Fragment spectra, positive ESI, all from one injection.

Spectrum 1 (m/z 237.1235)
peaks = [(72.0811, 71, "C4H10N+ (C8H7NO3 lost)"), (84.0809, 182, "C5H10N+ (C7H7NO3 lost)"), (94.0653, 99, "C6H8N+ (C6H9NO3 lost)"), (148.1124, 945, "C10H14N+ (C2H3NO3 lost)"), (149.1156, 96), (158.0966, 194, "C11H12N+ (CH5NO3 lost)"), (175.1233, 999, "C11H15N2+ (CH2O3 lost)"), (176.1267, 132), (220.1334, 101), (237.1234, 94, "precursor")]
Call: Composition C12H17N2O3+; not identified further. Retention time: 46 s.
Possible structures for C12H18N2O4 [M+H-H2O]+ (probability): pyrraline, NC(CCCCn1c(C=O)ccc1CO)C(=O)O (0.25); not listed (0.75)

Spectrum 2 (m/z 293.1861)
peaks = [(70.0655, 68, "C4H8N+"), (72.0811, 57, "C4H10N+"), (84.0809, 305, "C5H10N+"), (86.0965, 163, "C5H12N+"), (94.0652, 133, "C6H8N+ (C10H17NO3 lost)"), (130.0867, 291, "C6H12NO2+ (C10H13NO lost)"), (162.0552, 76, "C9H8NO2+ (C7H17NO lost)"), (206.0814, 163, "C11H12NO3+ (C5H13N lost)"), (234.0763, 280), (293.1860, 999, "precursor")]
Call: Composition C16H25N2O3+; not identified further. Class: Carboxylic acids and derivatives. Retention time: 47 s.

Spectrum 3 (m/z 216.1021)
peaks = [(70.0655, 159, "C4H8N+ (C9H6O2 lost)"), (72.0811, 223), (84.0445, 85, "C4H6NO+ (C9H8O lost)"), (86.0966, 105), (96.0445, 290, "C5H6NO+ (C8H8O lost)"), (120.0810, 87, "C8H10N+ (C5H4O2 lost)"), (121.0651, 999, "C8H9O+ (C5H5NO lost)"), (130.0503, 217), (148.0608, 120), (216.1023, 184, "precursor")]
Call: Composition C13H14NO2+; not identified further. Retention time: 47 s.

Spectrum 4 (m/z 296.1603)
peaks = [(70.0655, 215, "C4H8N+"), (84.0809, 426, "C5H10N+"), (120.0810, 462, "C8H10N+ (C6H12N2O4 lost)"), (129.1024, 289, "C6H13N2O+ (C8H9NO3 lost)"), (130.0868, 143, "C6H12NO2+ (C8H10N2O2 lost)"), (161.1074, 412, "C10H13N2+ (C4H9NO4 lost)"), (163.1230, 190, "C10H15N2+ (C4H7NO4 lost)"), (278.1500, 999, "C14H20N3O3+ (H2O lost)"), (280.1658, 459), (296.1599, 609, "precursor")]
Call: C14H22N3O4+ fits the precursor and fragments; [M+H]+ of C14H21N3O4. Structure not assigned. Retention time: 49 s.

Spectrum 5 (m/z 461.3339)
peaks = [(72.0811, 519, "C4H10N+"), (86.0965, 999, "C5H12N+"), (87.0999, 49), (132.1022, 49, "C6H14NO2+"), (143.1183, 36), (185.1654, 80, "C10H21N2O+"), (203.0666, 46, "C7H11N2O5+"), (231.1705, 787, "C11H23N2O3+"), (232.1741, 87), (260.0881, 61)]
Call: Composition C22H45N4O6+; not identified further. Class: Carboxylic acids and derivatives. Retention time: 49 s.

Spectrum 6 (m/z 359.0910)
peaks = [(70.0655, 216, "C4H8N+"), (72.0811, 89, "C4H10N+"), (84.0809, 94, "C5H10N+"), (86.0966, 251, "C5H12N+"), (116.0709, 999, "C5H10NO2+"), (117.0741, 73), (129.1025, 83, "C6H13N2O+"), (136.0762, 126, "C8H10NO+"), (216.0328, 142, "C8H10NO4S+ (C6H9NO3 lost)"), (359.0912, 76, "precursor")]
Call: C14H19N2O7S+; most likely C14H18N2O7S as [M+H]+. No structure assigned. Class: Carboxylic acids and derivatives. Retention time: 50 s.
Possible structures for C14H18N2O7S [M+H]+ (probability): NC(Cc1ccc(OS(=O)(=O)O)cc1)C(=O)N1CCCC1C(=O)O (in silico) (0.21); not listed (0.79)

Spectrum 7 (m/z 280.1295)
peaks = [(86.0966, 178, "C5H12N+ (C8H6N2O4 lost)"), (87.0554, 492, "C3H7N2O+ (C10H11NO3 lost)"), (120.0811, 886, "C8H10N+ phenylalanine immonium"), (166.0865, 380, "C9H12NO2+ (piece *NC(Cc1ccccc1)C(=O)O)"), (175.0870, 720, "C10H11N2O+ (C3H7NO3 lost)"), (177.1028, 316, "C10H13N2O+ (C3H5NO3 lost)"), (200.0712, 999, "C12H10NO2+ (CH8N2O2 lost)"), (221.0923, 552, "C11H13N2O3+ (piece *C(N)C(=O)NC(Cc1ccccc1)C(=O)O)"), (246.0764, 677), (263.1030, 247, "C13H15N2O4+ (NH3 lost)")]
Call: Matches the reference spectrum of asparaginyl-phenylalanine. Formula C13H17N3O4, ion [M+H]+, structure NC(=O)CC(N)C(=O)NC(Cc1ccccc1)C(=O)O. Class: Organic acids and derivatives / Carboxylic acids and derivatives. Retention time: 51 s.

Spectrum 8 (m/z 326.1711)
peaks = [(70.0655, 250, "C4H8N+"), (84.0808, 217, "C5H10N+"), (86.0965, 176, "C5H12N+"), (130.0866, 110, "C6H12NO2+ (C9H12N2O3 lost)"), (161.1075, 461, "C10H13N2+ (C5H11NO5 lost)"), (163.1230, 88, "C10H15N2+ (C5H9NO5 lost)"), (213.1240, 127, "C10H17N2O3+ (C5H7NO2 lost)"), (308.1607, 999, "C15H22N3O4+ (H2O lost)"), (309.1636, 180), (326.1702, 493, "precursor")]
Call: Composition C15H24N3O5+; not identified further. Retention time: 51 s.
Possible structures for C15H23N3O5 [M+H]+ (probability): O=C(O)C1CCCN1C(=O)C1CCCN1C(=O)C1CC(O)CN1 (0.15); not listed (0.85)

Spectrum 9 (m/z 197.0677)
peaks = [(70.0655, 28, "C4H8N+ (C3HN3O3 lost)"), (84.0810, 39), (120.0811, 43), (137.0601, 25), (140.0459, 402, "C5H6N3O2+ (C2H3NO lost)"), (141.0492, 30), (153.1025, 214), (158.0562, 71, "C5H8N3O3+ (C2HN lost)"), (179.0820, 78), (197.0676, 999, "precursor")]
Call: C7H9N4O3+; most likely C7H8N4O3 as [M+H]+. No structure assigned. Retention time: 52 s.
Possible structures for C7H8N4O3 [M+H]+ (probability): 1,7-dimethyluric acid, Cn1c(=O)[nH]c2[nH]c(=O)n(C)c2c1=O (0.27); 1,9-dimethyluric acid, Cn1c(=O)[nH]c2c([nH]c(=O)n2C)c1=O (0.04); 1,3-dimethyluric acid, Cn1c(=O)c2[nH]c(=O)[nH]c2n(C)c1=O (0.04); not listed (0.65)

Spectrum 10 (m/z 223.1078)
peaks = [(120.0811, 999, "C8H10N+ phenylalanine immonium"), (121.0844, 81), (131.0495, 23, "C9H7O+ (C2H8N2O2 lost)"), (146.0637, 23), (149.0600, 21, "C9H9O2+ (piece *C(Cc1ccccc1)C(=O)O)"), (166.0865, 612, "C9H12NO2+ (piece *NC(Cc1ccccc1)C(=O)O)"), (167.0899, 61), (177.1026, 220, "C10H13N2O+ (CH2O2 lost)"), (178.1060, 28), (223.1077, 34, "precursor")]
Call: Putatively Glycyl-L-phenylalanine (C11H14N2O3, [M+H]+): NCC(=O)NC(Cc1ccccc1)C(=O)O. Class: Organic acids and derivatives / Carboxylic acids and derivatives. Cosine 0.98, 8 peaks. Retention time: 53 s.

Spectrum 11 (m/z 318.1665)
peaks = [(72.0811, 872, "C4H10N+"), (84.0809, 532, "C5H10N+"), (86.0966, 999, "C5H12N+"), (116.0709, 643, "C5H10NO2+"), (132.1023, 759, "C6H14NO2+ (C7H10N2O4 lost)"), (141.0662, 858, "C6H9N2O2+ (C7H15NO4 lost)"), (143.1182, 822, "C7H15N2O+ (C6H9NO5 lost)"), (159.0766, 899, "C6H11N2O3+ (C7H13NO3 lost)"), (173.1288, 591, "C8H17N2O2+ (C5H7NO4 lost)"), (187.0717, 539, "C7H11N2O4+ (C6H13NO2 lost)")]
Call: C13H24N3O6+; most likely C13H23N3O6 as [M+H]+. No structure assigned. Retention time: 53 s.

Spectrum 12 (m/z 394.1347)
peaks = [(86.0966, 434, "C5H12N+"), (150.0552, 471, "C8H8NO2+"), (178.0502, 940, "C9H8NO3+"), (179.0340, 954, "C9H7O4+"), (182.0452, 827, "C8H8NO4+"), (196.0609, 999, "C9H10NO4+ (C6H14O7 lost)"), (238.0712, 590), (309.1812, 454), (316.1035, 692, "C13H18NO8+ (C2H6O3 lost)"), (358.1133, 418, "C15H20NO9+ (2 H2O lost)")]
Call: Composition C15H24NO11+; not identified further. Retention time: 54 s.

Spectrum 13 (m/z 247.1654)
peaks = [(56.0500, 67, "C3H6N+ (C8H17NO4 lost)"), (70.0654, 58, "C4H8N+ (C7H15NO4 lost)"), (72.0810, 68, "C4H10N+ (C7H13NO4 lost)"), (86.0965, 999, "C5H12N+ (C6H11NO4 lost)"), (104.0529, 126), (116.0708, 296, "C5H10NO2+ (C6H13NO2 lost)"), (134.0815, 667, "C5H12NO3+ (C6H11NO lost)"), (144.0659, 107, "C6H10NO3+ (C5H13NO lost)"), (224.9271, 66), (229.1546, 95, "C11H21N2O3+ (H2O lost)")]
Call: Composition C11H23N2O4+; not identified further. Class: Carboxylic acids and derivatives. Retention time: 54 s.

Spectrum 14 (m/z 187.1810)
peaks = [(72.0811, 130, "C4H10N+ (C6H13NO lost)"), (86.0966, 999, "C5H12N+ (C5H11NO lost)"), (100.0758, 86, "C5H10NO+ (C5H13N lost)"), (103.1231, 103, "C5H15N2+ (C5H8O lost)"), (118.0654, 111), (144.0812, 90), (146.0604, 520), (163.9405, 87), (170.1542, 424, "C10H20NO+ (NH3 lost)"), (187.1810, 634, "precursor")]
Call: C10H23N2O+; most likely C10H22N2O as [M+H]+. No structure assigned. Class: Carboximidic acids and derivatives. Retention time: 57 s.

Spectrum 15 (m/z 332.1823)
peaks = [(72.0811, 351, "C4H10N+"), (86.0966, 999, "C5H12N+"), (102.0551, 139, "C4H8NO2+"), (132.1023, 172, "C6H14NO2+"), (155.0817, 146, "C7H11N2O2+ (C7H15NO4 lost)"), (173.0925, 305, "C7H13N2O3+ (C7H13NO3 lost)"), (187.1082, 907, "C8H15N2O3+ (C6H11NO3 lost)"), (199.1811, 298, "C11H23N2O+ (C3H3NO5 lost)"), (201.0876, 168, "C8H13N2O4+ (C6H13NO2 lost)"), (215.1028, 151, "C9H15N2O4+ (C5H11NO2 lost)")]
Call: C14H26N3O6+; most likely C14H25N3O6 as [M+H]+. No structure assigned. Retention time: 58 s.
Possible structures for C14H25N3O6 [M+H]+ (probability): Asp-Val-Val, CC(C)C(NC(=O)C(NC(=O)C(N)CC(=O)O)C(C)C)C(=O)O (0.15); not listed (0.85)

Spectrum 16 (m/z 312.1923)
peaks = [(70.0655, 973, "C4H8N+"), (72.0811, 558, "C4H10N+"), (84.0809, 228), (86.0965, 205), (116.0709, 683, "C5H10NO2+ (C10H16N2O2 lost)"), (136.0761, 801), (169.1339, 358, "C9H17N2O+ (C6H9NO3 lost)"), (171.1491, 231), (197.1292, 488, "C10H17N2O2+ (C5H9NO2 lost)"), (213.1238, 999, "C10H17N2O3+ (C5H9NO lost)")]
Call: C15H25N3O4, [M+H]+: Val-pro-pro or an isomer (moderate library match). CC(C)C(N)C(=O)N1CCCC1C(=O)N1CCCC1C(=O)O. Compound class: Organic Polymers > Polypeptides. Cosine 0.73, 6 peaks. Retention time: 58 s.

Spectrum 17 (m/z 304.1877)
peaks = [(72.0810, 147, "C4H10N+"), (74.0603, 379, "C3H8NO+"), (86.0966, 512, "C5H12N+"), (100.0758, 558, "C5H10NO+"), (110.0603, 145, "C6H8NO+ (C7H18N2O4 lost)"), (127.0869, 194, "C6H11N2O+ (C7H15NO4 lost)"), (132.1023, 348, "C6H14NO2+ (C7H12N2O3 lost)"), (145.0975, 999, "C6H13N2O2+ (C7H13NO3 lost)"), (173.0925, 766, "C7H13N2O3+ (C6H13NO2 lost)"), (233.1498, 201, "C10H21N2O4+ (C3H5NO lost)")]
Call: C13H26N3O5+; most likely C13H25N3O5 as [M+H]+. No structure assigned. Retention time: 59 s.
Possible structures for C13H25N3O5 [M+H]+ (probability): Thr-Ala-Ile, CCC(C)C(NC(=O)C(C)NC(=O)C(N)C(C)O)C(=O)O (0.09); Thr-Ala-Leu, CC(C)CC(NC(=O)C(C)NC(=O)C(N)C(C)O)C(=O)O (0.05); Ala-Thr-Ile, CCC(C)C(NC(=O)C(NC(=O)C(C)N)C(C)O)C(=O)O (0.03); not listed (0.83)

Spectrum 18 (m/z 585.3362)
peaks = [(60.0561, 155), (70.0655, 759, "C4H8N+"), (112.0871, 371, "C5H10N3+"), (157.1084, 163, "C6H13N4O+"), (169.1339, 150, "C9H17N2O+"), (211.1558, 554, "C10H19N4O+"), (215.1391, 181, "C10H19N2O3+"), (228.1819, 165, "C10H22N5O+"), (299.2189, 196, "C13H27N6O2+"), (371.2039, 999, "C15H27N6O5+")]
Call: C25H45N8O8+; most likely C25H44N8O8 as [M+H]+. No structure assigned. Class: Polypeptides. Retention time: 59 s.
Possible structures for C25H44N8O8 [M+H]+ (probability): CC(C)C(NC(=O)C1CCCN1C(=O)C(CC(=O)O)NC(=O)C(NC(=O)C(N)CCCNC(=N)N)C(C)C)C(=O)O (in silico) (0.16); not listed (0.84)

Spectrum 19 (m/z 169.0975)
peaks = [(100.1123, 524), (109.0650, 241, "C7H9O+ (CH4N2O lost)"), (110.0602, 365, "C6H8NO+ (C2H5NO lost)"), (111.0443, 258, "C6H7O2+ (C2H6N2 lost)"), (125.1077, 284, "C7H13N2+ (CO2 lost)"), (128.0195, 325), (128.0709, 371, "C6H10NO2+ (C2H3N lost)"), (142.1468, 262), (152.0708, 699, "C8H10NO2+ (NH3 lost)"), (169.0974, 999, "precursor")]
Call: Composition C8H13N2O2+; not identified further. Retention time: 61 s.

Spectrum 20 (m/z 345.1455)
peaks = [(70.0655, 64), (72.0811, 173), (84.0810, 64), (86.0966, 85), (119.0495, 56, "C8H7O+"), (129.1027, 53), (136.0761, 999, "C8H10NO+"), (137.0793, 72), (180.1024, 54), (182.0816, 63, "C9H12NO3+ (C9H9NO2 lost)")]
Call: Formula C18H20N2O5, ion [M+H]+. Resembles Tyr-Tyr (NC(Cc1ccc(O)cc1)C(=O)NC(Cc1ccc(O)cc1)C(=O)O) but not peak for peak; possibly an isomer. Compound class: Carboxylic acids and derivatives. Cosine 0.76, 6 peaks. Retention time: 63 s.

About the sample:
Organism or sample type: Homo sapiens
MS platform: Q Exactive
Preparation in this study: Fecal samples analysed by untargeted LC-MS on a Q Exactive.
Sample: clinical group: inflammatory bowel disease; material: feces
Dataset: IBD Stool Samples Metabolomics
